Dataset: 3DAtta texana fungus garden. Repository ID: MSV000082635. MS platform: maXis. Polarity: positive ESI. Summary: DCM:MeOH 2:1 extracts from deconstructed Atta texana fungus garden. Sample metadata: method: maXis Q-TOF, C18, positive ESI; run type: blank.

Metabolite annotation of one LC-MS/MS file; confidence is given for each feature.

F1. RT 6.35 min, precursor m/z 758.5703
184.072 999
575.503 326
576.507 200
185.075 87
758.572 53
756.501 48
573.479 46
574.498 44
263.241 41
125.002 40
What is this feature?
PC 34:2, C42H80NO8P, [M+H]+; phosphatidylcholine by its class-specific fragments.
Peak assignments: 184.072 = C5H15NO4P+; 575.503 = C37H67O4+; 576.507 = C37H68O4+•; 758.572 = C42H81NO8P+ precursor

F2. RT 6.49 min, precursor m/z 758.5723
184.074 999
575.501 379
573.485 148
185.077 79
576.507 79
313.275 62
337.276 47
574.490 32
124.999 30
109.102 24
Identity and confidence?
PC 34:2, C42H80NO8P, [M+H]+; phosphatidylcholine by its class-specific fragments. Only the total of carbons and double bonds is known.
Peak assignments: 184.074 = C5H15NO4P+; 313.275 = C19H37O3+; 573.485 = C37H65O4+; 575.501 = C37H67O4+

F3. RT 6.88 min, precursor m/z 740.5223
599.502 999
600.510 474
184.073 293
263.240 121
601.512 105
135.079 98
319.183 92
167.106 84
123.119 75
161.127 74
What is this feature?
Ion formula C41H75NO8P+; adduct and structure open. (p = 1.00).
Peak assignments: 135.079 = C9H11O+; 167.106 = C10H15O2+; 184.073 = C5H15NO4P+; 599.502 = C39H67O4+; 600.510 = C35H71NO4P+

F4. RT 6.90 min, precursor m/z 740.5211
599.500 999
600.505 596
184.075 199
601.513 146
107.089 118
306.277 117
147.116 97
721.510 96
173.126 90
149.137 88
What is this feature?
Ion formula C41H75NO8P+; adduct and structure open. Likely class: Glycerophospholipids. (p = 0.99).
Peak assignments: 147.116 = C11H15+; 184.075 = C12H10NO+; 306.277 = C20H36NO+; 599.500 = C39H67O4+

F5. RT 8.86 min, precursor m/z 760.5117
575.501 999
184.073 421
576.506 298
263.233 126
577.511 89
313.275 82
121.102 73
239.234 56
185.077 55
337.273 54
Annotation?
PS 34:2, C40H74NO10P, [M+H]+; phosphatidylserine by its class-specific fragments. Sum composition; the individual chains are not resolved.
Peak assignments: 121.102 = C9H13+; 337.273 = C21H37O3+; 575.501 = C37H67O4+

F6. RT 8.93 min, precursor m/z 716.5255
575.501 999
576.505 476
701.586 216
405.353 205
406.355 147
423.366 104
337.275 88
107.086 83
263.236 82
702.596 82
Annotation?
Level 3: PE 34:2 | C39H74NO8P | [M+H]+. Sum composition; the individual chains are not resolved.
Peak assignments: 107.086 = C8H11+; 263.236 = C18H31O+; 575.501 = C37H67O4+

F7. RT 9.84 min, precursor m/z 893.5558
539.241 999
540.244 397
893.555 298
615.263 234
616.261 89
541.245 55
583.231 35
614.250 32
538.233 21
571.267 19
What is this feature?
Unassigned.

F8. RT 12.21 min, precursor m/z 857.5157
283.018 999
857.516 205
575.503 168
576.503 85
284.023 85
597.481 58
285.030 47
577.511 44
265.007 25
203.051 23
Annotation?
C43H79NaO13P+; most likely C43H79O13P as [M+Na]+. No structure assigned. Likely class: Glycerophospholipids. (p = 0.99).
Peak assignments: 283.018 = C6H13NaO9P+; 857.516 = C43H79NaO13P+ precursor
